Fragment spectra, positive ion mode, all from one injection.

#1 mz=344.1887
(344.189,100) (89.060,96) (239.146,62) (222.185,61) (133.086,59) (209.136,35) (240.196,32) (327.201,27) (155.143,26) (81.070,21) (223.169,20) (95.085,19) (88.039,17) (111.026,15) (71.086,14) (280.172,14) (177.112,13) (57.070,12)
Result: Ion C17H30NO4S+, likely [M+H]+ of C17H29NO4S; structure open. tR 296 s.
Peaks:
- 57.070 C4H9+
- 71.086 C5H11+
- 81.070 C6H9+
- 88.039 C3H6NO2+
- 95.085 C7H11+
- 111.026 C6H7S+
- 155.143 C10H19O+
- 209.136 C13H21S+
- 222.185 C14H24NO+
- 223.169 C14H23O2+
- 239.146 C14H23OS+
- 240.196 C14H26NO2+
- 280.172 C16H26NOS+
- 344.189 C17H30NO4S+ (precursor)

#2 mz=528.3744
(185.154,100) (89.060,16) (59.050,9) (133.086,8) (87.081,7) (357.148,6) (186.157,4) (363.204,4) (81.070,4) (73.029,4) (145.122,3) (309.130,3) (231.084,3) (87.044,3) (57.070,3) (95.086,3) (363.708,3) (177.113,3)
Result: Ion C25H54NO10+, likely [M+NH4]+ of C25H50O10; structure open. tR 337 s.
Structure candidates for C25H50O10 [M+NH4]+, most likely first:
- CCCCCCCCC(=O)OCCOCCOCCOCCOCCOCCOCCOCCO, p=0.44
- other, p=0.56
Peaks:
- 59.050 C3H7O+
- 87.081 C5H11O+
- 89.060 C4H9O2+
- 185.154 C11H21O2+

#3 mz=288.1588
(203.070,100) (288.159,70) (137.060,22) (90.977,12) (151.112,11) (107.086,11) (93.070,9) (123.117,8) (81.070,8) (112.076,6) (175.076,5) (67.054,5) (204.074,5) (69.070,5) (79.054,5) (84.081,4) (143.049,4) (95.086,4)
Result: Ion formula C17H22NO3+; adduct and structure open. tR 277 s.
Peaks:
- 67.054 C5H7+
- 69.070 C5H9+
- 79.054 C6H7+
- 81.070 C6H9+
- 84.081 C5H10N+
- 93.070 C7H9+
- 107.086 C8H11+
- 112.076 C6H10NO+
- 123.117 C9H15+
- 137.060 C8H9O2+
- 143.049 C10H7O+
- 151.112 C10H15O+
- 175.076 C11H11O2+
- 203.070 C12H11O3+
- 288.159 C17H22NO3+ (precursor)

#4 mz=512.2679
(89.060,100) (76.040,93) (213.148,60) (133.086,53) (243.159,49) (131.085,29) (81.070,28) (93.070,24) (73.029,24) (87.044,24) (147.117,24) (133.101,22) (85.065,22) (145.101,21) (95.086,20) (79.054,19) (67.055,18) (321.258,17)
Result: Ion formula C26H42NO7S+; adduct and structure open. Class: Steroids and steroid derivatives. tR 274 s.
Structure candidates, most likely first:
- CC(CCC(=O)NCC(=O)O)C1CCC2C3CC=C4CC(OS(=O)(=O)O)CCC4(C)C3CCC12C as [M+H]+, p=0.12
- CC(CCC(=O)NCC(=O)O)C1CCC2C3C(O)CC4CC(OS(=O)(=O)O)CCC4(C)C3CCC12C as [M+H-H2O]+, p=0.04
- other, p=0.84
Peaks:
- 67.055 C5H7+
- 73.029 C3H5O2+
- 76.040 C2H6NO2+
- 79.054 C6H7+
- 81.070 C6H9+
- 85.065 C5H9O+
- 87.044 C4H7O2+
- 93.070 C7H9+
- 95.086 C7H11+
- 131.085 C10H11+
- 145.101 C11H13+
- 147.117 C11H15+
- 213.148 C12H21O3+
- 243.159 C13H23O4+
- 321.258 C24H33+

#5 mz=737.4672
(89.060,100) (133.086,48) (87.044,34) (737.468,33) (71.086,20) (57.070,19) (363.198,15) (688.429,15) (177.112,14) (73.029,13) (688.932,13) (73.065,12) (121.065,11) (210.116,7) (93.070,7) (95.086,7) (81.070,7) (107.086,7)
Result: Ion C35H70NaO14+, likely [M+Na]+ of C35H70O14; structure open. Class: Fatty Acyls. Another ion of the same compound would help confirm this. tR 377 s.
Peaks:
- 57.070 C4H9+
- 71.086 C5H11+
- 73.029 C3H5O2+
- 73.065 C4H9O+
- 81.070 C6H9+
- 87.044 C4H7O2+
- 89.060 C4H9O2+
- 93.070 C7H9+
- 95.086 C7H11+
- 107.086 C8H11+
- 121.065 C8H9O+
- 177.112 C8H17O4+
- 363.198 C15H32NaO8+
- 737.468 C35H70NaO14+ (precursor)

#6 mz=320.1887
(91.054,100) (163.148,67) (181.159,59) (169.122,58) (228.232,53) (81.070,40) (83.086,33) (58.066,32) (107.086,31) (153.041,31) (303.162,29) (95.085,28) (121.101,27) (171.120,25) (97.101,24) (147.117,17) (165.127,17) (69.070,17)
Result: Ion C15H30NO4S+, likely [M+H]+ of C15H29NO4S; structure open. Class: Carboxylic acids and derivatives. tR 282 s.
Structure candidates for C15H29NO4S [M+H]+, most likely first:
- CCCCCCCCCC(CC(=O)O)SCC(N)C(=O)O (in silico), p=0.18
- other, p=0.82
Peaks:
- 58.066 C3H8N+
- 69.070 C5H9+
- 81.070 C6H9+
- 83.086 C6H11+
- 91.054 C7H7+
- 95.085 C7H11+
- 97.101 C7H13+
- 107.086 C8H11+
- 121.101 C9H13+
- 147.117 C11H15+
- 163.148 C12H19+
- 165.127 C11H17O+
- 169.122 C10H17O2+
- 171.120 C10H19S+
- 181.159 C12H21O+
- 228.232 C14H30NO+
- 303.162 C15H27O4S+

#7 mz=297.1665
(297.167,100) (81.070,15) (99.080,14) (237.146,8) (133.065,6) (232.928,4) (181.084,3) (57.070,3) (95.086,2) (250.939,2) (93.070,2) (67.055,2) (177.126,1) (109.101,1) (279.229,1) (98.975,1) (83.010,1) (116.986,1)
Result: Ion formula C14H26NaO5+; adduct and structure open. Another ion of the same compound would help confirm this. tR 326 s.
Peaks:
- 57.070 C4H9+
- 67.055 C5H7+
- 81.070 C6H9+
- 83.010 C2H4NaO2+
- 93.070 C7H9+
- 95.086 C7H11+
- 99.080 C6H11O+
- 109.101 C8H13+
- 133.065 C9H9O+
- 181.084 C8H14NaO3+
- 237.146 C12H22NaO3+
- 297.167 C14H26NaO5+ (precursor)

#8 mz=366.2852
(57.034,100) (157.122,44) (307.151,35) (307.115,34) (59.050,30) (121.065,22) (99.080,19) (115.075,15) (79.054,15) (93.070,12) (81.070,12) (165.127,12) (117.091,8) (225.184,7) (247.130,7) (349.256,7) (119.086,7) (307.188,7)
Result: Ion C18H40NO6+, likely [M+NH4]+ of C18H36O6; structure open. tR 286 s.
Structure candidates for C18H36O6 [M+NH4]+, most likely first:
- 1,5,9,13,17,21-hexaoxacyclotetracosane, C1COCCCOCCCOCCCOCCCOCCCOC1, p=0.08
- CC1COC(C)COC(C)COC(C)COC(C)COC(C)CO1, p=0.06
- C=CCOCC(C)OCC(C)OCC(C)OCC(C)OCC(C)O, p=0.04
- other, p=0.82
Peaks:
- 57.034 C3H5O+
- 59.050 C3H7O+
- 79.054 C6H7+
- 81.070 C6H9+
- 93.070 C7H9+
- 99.080 C6H11O+
- 115.075 C6H11O2+
- 117.091 C6H13O2+
- 119.086 C9H11+
- 121.065 C8H9O+
- 157.122 C9H17O2+
- 165.127 C11H17O+

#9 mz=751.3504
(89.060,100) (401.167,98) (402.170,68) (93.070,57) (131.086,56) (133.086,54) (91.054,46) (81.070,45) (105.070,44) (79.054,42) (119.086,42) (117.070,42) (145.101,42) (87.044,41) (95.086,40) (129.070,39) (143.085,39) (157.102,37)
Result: Level 4: C33H55N2O17+. tR 363 s.
Peaks:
- 79.054 C6H7+
- 81.070 C6H9+
- 87.044 C4H7O2+
- 89.060 C4H9O2+
- 91.054 C7H7+
- 93.070 C7H9+
- 95.086 C7H11+
- 105.070 C8H9+
- 117.070 C9H9+
- 119.086 C9H11+
- 129.070 C10H9+
- 131.086 C10H11+
- 143.085 C11H11+
- 145.101 C11H13+
- 157.102 C12H13+
- 402.170 C25H24NO4+

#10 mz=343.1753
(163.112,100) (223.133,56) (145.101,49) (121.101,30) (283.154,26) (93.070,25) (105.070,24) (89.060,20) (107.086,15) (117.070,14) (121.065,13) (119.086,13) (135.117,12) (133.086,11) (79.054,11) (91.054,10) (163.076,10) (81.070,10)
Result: Ion C17H27O7+, likely [M+H]+ of C17H26O7; structure open. tR 259 s.
Peaks:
- 79.054 C6H7+
- 81.070 C6H9+
- 89.060 C4H9O2+
- 91.054 C7H7+
- 93.070 C7H9+
- 105.070 C8H9+
- 107.086 C8H11+
- 117.070 C9H9+
- 119.086 C9H11+
- 121.065 C8H9O+
- 121.101 C9H13+
- 135.117 C10H15+
- 145.101 C11H13+
- 163.076 C10H11O2+
- 163.112 C11H15O+
- 223.133 C13H19O3+
- 283.154 C15H23O5+

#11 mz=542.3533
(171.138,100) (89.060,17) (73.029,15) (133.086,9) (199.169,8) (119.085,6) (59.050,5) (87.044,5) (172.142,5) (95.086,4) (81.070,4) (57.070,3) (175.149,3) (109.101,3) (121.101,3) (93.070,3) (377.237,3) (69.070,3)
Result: Ion C25H52NO11+, likely [M+NH4]+ of C25H48O11; structure open. tR 345 s.
Structure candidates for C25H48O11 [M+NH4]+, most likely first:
- CCCCCCCC(=O)OCCOCCOCCOCCOCCOCCOCCOCCC(=O)O, p=0.17
- CCCCCCCC(=O)OCCOCCOCCOCCOCCOCCOCCOCC(=O)OC, p=0.13
- CCCCC(CC)C(=O)OCCOCCOCCOCCOCCOCCOCCOCCC(=O)O, p=0.07
- other, p=0.63
Peaks:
- 59.050 C3H7O+
- 73.029 C3H5O2+
- 87.044 C4H7O2+
- 89.060 C4H9O2+
- 95.086 C7H11+
- 119.085 C9H11+
- 171.138 C10H19O2+
- 199.169 C12H23O2+

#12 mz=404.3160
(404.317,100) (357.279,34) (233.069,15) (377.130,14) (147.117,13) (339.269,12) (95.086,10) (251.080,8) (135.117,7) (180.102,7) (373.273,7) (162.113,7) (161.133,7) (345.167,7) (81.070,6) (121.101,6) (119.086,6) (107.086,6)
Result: Ion formula C25H42NO3+; adduct and structure open. Class: Steroids and steroid derivatives. tR 308 s.
Peaks:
- 81.070 C6H9+
- 95.086 C7H11+
- 107.086 C8H11+
- 119.086 C9H11+
- 121.101 C9H13+
- 135.117 C10H15+
- 147.117 C11H15+
- 161.133 C12H17+
- 162.113 C7H16NO3+
- 180.102 C10H14NO2+
- 339.269 C24H35O+
- 357.279 C24H37O2+
- 373.273 C24H37O3+
- 404.317 C25H42NO3+ (precursor)

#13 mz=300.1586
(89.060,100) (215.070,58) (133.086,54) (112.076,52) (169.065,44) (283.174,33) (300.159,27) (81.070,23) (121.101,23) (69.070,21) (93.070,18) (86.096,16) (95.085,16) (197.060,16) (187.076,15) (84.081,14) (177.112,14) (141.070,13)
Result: Ion C18H22NO3+, likely [M+H]+ of C18H21NO3; structure open. tR 276 s.
Structure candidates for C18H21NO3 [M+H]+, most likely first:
- O=C(C=CC=CC=Cc1ccc(O)c(O)c1)N1CCCCC1, p=0.49
- other, p=0.51
Peaks:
- 69.070 C5H9+
- 81.070 C6H9+
- 84.081 C5H10N+
- 86.096 C5H12N+
- 93.070 C7H9+
- 95.085 C7H11+
- 112.076 C6H10NO+
- 121.101 C9H13+
- 141.070 C11H9+
- 169.065 C12H9O+
- 187.076 C12H11O2+
- 197.060 C13H9O2+
- 215.070 C13H11O3+
- 300.159 C18H22NO3+ (precursor)

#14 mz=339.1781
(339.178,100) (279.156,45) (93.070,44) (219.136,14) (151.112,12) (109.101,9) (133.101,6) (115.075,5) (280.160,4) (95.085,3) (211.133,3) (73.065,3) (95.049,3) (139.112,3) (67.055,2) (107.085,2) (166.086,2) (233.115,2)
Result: Ion C16H28NaO6+, likely [M+Na]+ of C16H28O6; structure open. tR 280 s.
Peaks:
- 67.055 C5H7+
- 73.065 C4H9O+
- 93.070 C7H9+
- 95.049 C6H7O+
- 95.085 C7H11+
- 107.085 C8H11+
- 109.101 C8H13+
- 115.075 C6H11O2+
- 139.112 C9H15O+
- 151.112 C10H15O+
- 211.133 C12H19O3+
- 219.136 C12H20NaO2+
- 233.115 C12H18NaO3+
- 279.156 C14H24NaO4+
- 339.178 C16H28NaO6+ (precursor)

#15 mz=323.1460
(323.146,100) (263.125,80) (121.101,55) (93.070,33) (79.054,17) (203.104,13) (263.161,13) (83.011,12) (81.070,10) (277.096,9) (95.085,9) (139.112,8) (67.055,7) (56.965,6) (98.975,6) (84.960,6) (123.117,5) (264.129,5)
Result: Ion C15H24NaO6+, likely [M+Na]+ of C15H24O6; structure open. tR 300 s.
Peaks:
- 67.055 C5H7+
- 79.054 C6H7+
- 81.070 C6H9+
- 83.011 C2H4NaO2+
- 93.070 C7H9+
- 95.085 C7H11+
- 121.101 C9H13+
- 123.117 C9H15+
- 139.112 C9H15O+
- 203.104 C11H16NaO2+
- 263.125 C13H20NaO4+
- 323.146 C15H24NaO6+ (precursor)

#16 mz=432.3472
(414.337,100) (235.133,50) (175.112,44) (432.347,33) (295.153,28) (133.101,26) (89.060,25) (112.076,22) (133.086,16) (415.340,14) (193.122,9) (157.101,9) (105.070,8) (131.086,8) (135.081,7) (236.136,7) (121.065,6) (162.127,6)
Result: Ion C27H46NO3+, likely [M+H]+ of C27H45NO3; structure open. tR 278 s.
Structure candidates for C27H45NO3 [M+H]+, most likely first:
- CC1CNC2C(C)C3C(CC4C5CCC6CC(O)CCC6(C)C5CCC43C)OC2(O)C1, p=0.16
- Peimine, CC1CCC2N(C1)CC1C3CC4C(CC(O)C5CC(O)CCC54C)C3CCC1C2(C)O, p=0.09
- CC1CNC2(CC1O)OC1CC3C4CCC5CC(O)CCC5(C)C4CCC3(C)C1C2C, p=0.05
- CC1CCC2C(C)C3CCC4(O)C(CC5C4CC(O)C4CC(O)CCC45C)C3CN2C1, p=0.03
- other, p=0.67
Peaks:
- 105.070 C8H9+
- 112.076 C6H10NO+
- 121.065 C8H9O+
- 131.086 C10H11+
- 135.081 C9H11O+
- 157.101 C12H13+
- 162.127 C11H16N+
- 175.112 C12H15O+
- 193.122 C12H17O2+
- 235.133 C14H19O3+
- 414.337 C27H44NO2+
- 432.347 C27H46NO3+ (precursor)

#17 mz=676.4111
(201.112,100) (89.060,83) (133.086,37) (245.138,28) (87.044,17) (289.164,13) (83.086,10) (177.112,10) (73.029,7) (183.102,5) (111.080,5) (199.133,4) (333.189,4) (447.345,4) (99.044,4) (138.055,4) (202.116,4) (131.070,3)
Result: Ion C30H62NO15+, likely [M+NH4]+ of C30H58O15; structure open. tR 237 s.
Structure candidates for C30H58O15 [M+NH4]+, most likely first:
- O=C(O)CCCCCCC(=O)OCCOCCOCCOCCOCCOCCOCCOCCOCCOCCOCCO (in silico), p=0.07
- O=C(CCCCCCC(=O)OCCOCCOCCOCCOCCOCCO)OCCOCCOCCOCCOCCO (in silico), p=0.04
- other, p=0.89
Peaks:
- 73.029 C3H5O2+
- 83.086 C6H11+
- 87.044 C4H7O2+
- 89.060 C4H9O2+
- 99.044 C5H7O2+
- 111.080 C7H11O+
- 177.112 C8H17O4+
- 183.102 C10H15O3+
- 199.133 C11H19O3+
- 201.112 C10H17O4+
- 245.138 C12H21O5+
- 289.164 C14H25O6+
- 333.189 C16H29O7+
- 447.345 C28H47O4+

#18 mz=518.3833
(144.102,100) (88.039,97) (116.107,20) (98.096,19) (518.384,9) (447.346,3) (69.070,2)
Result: Tentative composition C31H52NO5+. tR 335 s.
Peaks:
- 88.039 C3H6NO2+
- 98.096 C6H12N+
- 116.107 C6H14NO+
- 144.102 C7H14NO2+
- 518.384 C31H52NO5+ (precursor)

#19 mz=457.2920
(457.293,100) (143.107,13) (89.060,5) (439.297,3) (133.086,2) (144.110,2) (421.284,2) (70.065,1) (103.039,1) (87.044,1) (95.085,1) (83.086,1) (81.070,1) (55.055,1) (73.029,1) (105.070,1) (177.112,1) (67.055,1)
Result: Ion formula C26H42NaO5+; adduct and structure open. Another ion of the same compound would help confirm this. tR 270 s.
Peaks:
- 55.055 C4H7+
- 67.055 C5H7+
- 73.029 C3H5O2+
- 81.070 C6H9+
- 83.086 C6H11+
- 87.044 C4H7O2+
- 95.085 C7H11+
- 103.039 C4H7O3+
- 105.070 C8H9+
- 143.107 C8H15O2+
- 457.293 C26H42NaO5+ (precursor)

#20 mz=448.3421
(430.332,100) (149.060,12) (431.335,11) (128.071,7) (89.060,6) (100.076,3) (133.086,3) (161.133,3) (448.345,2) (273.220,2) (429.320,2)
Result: Ion formula C27H46NO4+; adduct and structure open. Class: Steroids and steroid derivatives. tR 242 s.
Peaks:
- 128.071 C6H10NO2+
- 149.060 C9H9O2+
- 430.332 C27H44NO3+
- 448.345 C27H46NO4+ (precursor)

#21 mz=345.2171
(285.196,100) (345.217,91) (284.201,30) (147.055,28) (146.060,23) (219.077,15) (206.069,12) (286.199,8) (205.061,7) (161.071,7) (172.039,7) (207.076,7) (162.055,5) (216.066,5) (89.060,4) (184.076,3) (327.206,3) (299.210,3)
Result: Ion C20H29N2O3+, likely [M+H]+ of C20H28N2O3; structure open. tR 309 s.
Peaks:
- 146.060 C9H8NO+
- 147.055 C8H7N2O+
- 161.071 C9H9N2O+
- 162.055 C9H8NO2+
- 172.039 C10H6NO2+
- 205.061 C10H9N2O3+
- 206.069 C10H10N2O3+•
- 207.076 C10H11N2O3+
- 216.066 C12H10NO3+
- 219.077 C11H11N2O3+
- 284.201 C19H26NO+
- 285.196 C18H25N2O+
- 345.217 C20H29N2O3+ (precursor)

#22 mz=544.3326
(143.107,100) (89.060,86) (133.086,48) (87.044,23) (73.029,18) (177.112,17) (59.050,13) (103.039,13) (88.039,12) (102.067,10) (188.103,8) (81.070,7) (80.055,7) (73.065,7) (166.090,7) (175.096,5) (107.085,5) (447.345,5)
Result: Ion C24H50NO12+, likely [M+NH4]+ of C24H46O12; structure open. Class: Carboxylic acids and derivatives. tR 276 s.
Structure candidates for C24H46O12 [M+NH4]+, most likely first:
- CCCCCC(=O)OCCOCCOCCOCCOCCOCCOCCOCCOCC(=O)O, p=0.36
- other, p=0.64
Peaks:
- 59.050 C3H7O+
- 73.029 C3H5O2+
- 73.065 C4H9O+
- 81.070 C6H9+
- 87.044 C4H7O2+
- 89.060 C4H9O2+
- 103.039 C4H7O3+
- 107.085 C8H11+
- 143.107 C8H15O2+
- 175.096 C8H15O4+
- 177.112 C8H17O4+

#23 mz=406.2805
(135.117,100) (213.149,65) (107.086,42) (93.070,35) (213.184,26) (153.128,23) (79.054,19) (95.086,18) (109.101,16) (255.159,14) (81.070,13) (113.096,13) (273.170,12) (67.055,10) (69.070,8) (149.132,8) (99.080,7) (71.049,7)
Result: Ion C20H40NO7+, likely [M+NH4]+ of C20H36O7; structure open. tR 377 s.
Peaks:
- 67.055 C5H7+
- 69.070 C5H9+
- 71.049 C4H7O+
- 79.054 C6H7+
- 81.070 C6H9+
- 93.070 C7H9+
- 95.086 C7H11+
- 99.080 C6H11O+
- 107.086 C8H11+
- 109.101 C8H13+
- 113.096 C7H13O+
- 135.117 C10H15+
- 149.132 C11H17+
- 153.128 C10H17O+
- 213.149 C12H21O3+
- 213.184 C13H25O2+
- 273.170 C14H25O5+

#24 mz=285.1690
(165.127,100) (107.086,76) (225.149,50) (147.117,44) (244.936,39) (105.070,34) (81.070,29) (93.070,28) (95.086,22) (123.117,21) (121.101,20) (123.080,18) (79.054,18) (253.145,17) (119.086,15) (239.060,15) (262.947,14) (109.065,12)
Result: Ion C15H25O5+, likely [M+H]+ of C15H24O5; structure open. tR 282 s.
Peaks:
- 79.054 C6H7+
- 81.070 C6H9+
- 93.070 C7H9+
- 95.086 C7H11+
- 105.070 C8H9+
- 107.086 C8H11+
- 109.065 C7H9O+
- 119.086 C9H11+
- 121.101 C9H13+
- 123.080 C8H11O+
- 123.117 C9H15+
- 147.117 C11H15+
- 165.127 C11H17O+
- 225.149 C13H21O3+

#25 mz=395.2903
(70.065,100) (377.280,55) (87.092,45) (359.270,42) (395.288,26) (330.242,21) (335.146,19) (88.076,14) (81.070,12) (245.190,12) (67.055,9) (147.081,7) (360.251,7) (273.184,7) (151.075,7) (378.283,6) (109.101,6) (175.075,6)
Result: Ion C22H39N2O4+, likely [M+H]+ of C22H38N2O4; structure open. tR 288 s.
Peaks:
- 67.055 C5H7+
- 70.065 C4H8N+
- 81.070 C6H9+
- 87.092 C4H11N2+
- 88.076 C4H10NO+
- 109.101 C8H13+
- 147.081 C10H11O+
- 151.075 C9H11O2+
- 175.075 C11H11O2+
- 245.190 C17H25O+
- 330.242 C21H32NO2+
- 359.270 C22H35N2O2+
- 377.280 C22H37N2O3+
- 395.288 C22H39N2O4+ (precursor)

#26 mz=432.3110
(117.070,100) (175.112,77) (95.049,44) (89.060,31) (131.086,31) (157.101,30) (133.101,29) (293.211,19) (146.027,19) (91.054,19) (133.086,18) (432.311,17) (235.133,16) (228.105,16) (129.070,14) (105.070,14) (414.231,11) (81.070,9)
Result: Ion formula C26H42NO4+; adduct and structure open. tR 264 s.
Peaks:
- 81.070 C6H9+
- 91.054 C7H7+
- 95.049 C6H7O+
- 105.070 C8H9+
- 117.070 C9H9+
- 129.070 C10H9+
- 131.086 C10H11+
- 157.101 C12H13+
- 175.112 C12H15O+
- 235.133 C14H19O3+
- 293.211 C18H29O3+
- 432.311 C26H42NO4+ (precursor)

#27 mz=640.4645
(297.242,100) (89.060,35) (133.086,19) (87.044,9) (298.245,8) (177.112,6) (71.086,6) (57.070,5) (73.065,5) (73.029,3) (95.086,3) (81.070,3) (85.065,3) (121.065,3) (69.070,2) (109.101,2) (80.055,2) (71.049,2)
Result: Ion C32H66NO11+, likely [M+NH4]+ of C32H62O11; structure open. tR 379 s.
Peaks:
- 57.070 C4H9+
- 71.086 C5H11+
- 73.065 C4H9O+
- 87.044 C4H7O2+
- 89.060 C4H9O2+
- 177.112 C8H17O4+
- 297.242 C18H33O3+

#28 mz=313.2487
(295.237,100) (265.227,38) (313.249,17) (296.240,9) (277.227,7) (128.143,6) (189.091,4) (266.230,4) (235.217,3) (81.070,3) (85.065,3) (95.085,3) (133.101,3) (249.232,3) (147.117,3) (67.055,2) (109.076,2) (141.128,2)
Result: Ion C17H33N2O3+, likely [M+H]+ of C17H32N2O3; structure open. tR 288 s.
Peaks:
- 128.143 C8H18N+
- 265.227 C16H29N2O+
- 277.227 C17H29N2O+
- 295.237 C17H31N2O2+
- 313.249 C17H33N2O3+ (precursor)

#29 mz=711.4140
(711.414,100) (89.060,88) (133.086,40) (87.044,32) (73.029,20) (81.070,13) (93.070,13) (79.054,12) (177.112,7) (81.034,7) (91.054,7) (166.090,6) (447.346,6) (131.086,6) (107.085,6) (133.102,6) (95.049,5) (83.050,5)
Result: Ion C32H64NaO15+, likely [M+Na]+ of C32H64O15; structure open. Another ion of the same compound would help confirm this. tR 281 s.
Peaks:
- 73.029 C3H5O2+
- 79.054 C6H7+
- 81.034 C5H5O+
- 81.070 C6H9+
- 83.050 C5H7O+
- 87.044 C4H7O2+
- 89.060 C4H9O2+
- 91.054 C7H7+
- 93.070 C7H9+
- 95.049 C6H7O+
- 107.085 C8H11+
- 131.086 C10H11+
- 177.112 C8H17O4+
- 711.414 C32H64NaO15+ (precursor)

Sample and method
Species: Homo sapiens
Instrument: Q Exactive
Study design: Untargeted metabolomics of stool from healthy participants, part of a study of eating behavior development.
Method: C18 RP-UHPLC, Q Exactive, positive mode
Clinical group: healthy
Material: stool
Extract: ethanol-water (9:1)
Project: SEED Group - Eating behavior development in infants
Tags: Metabolomics
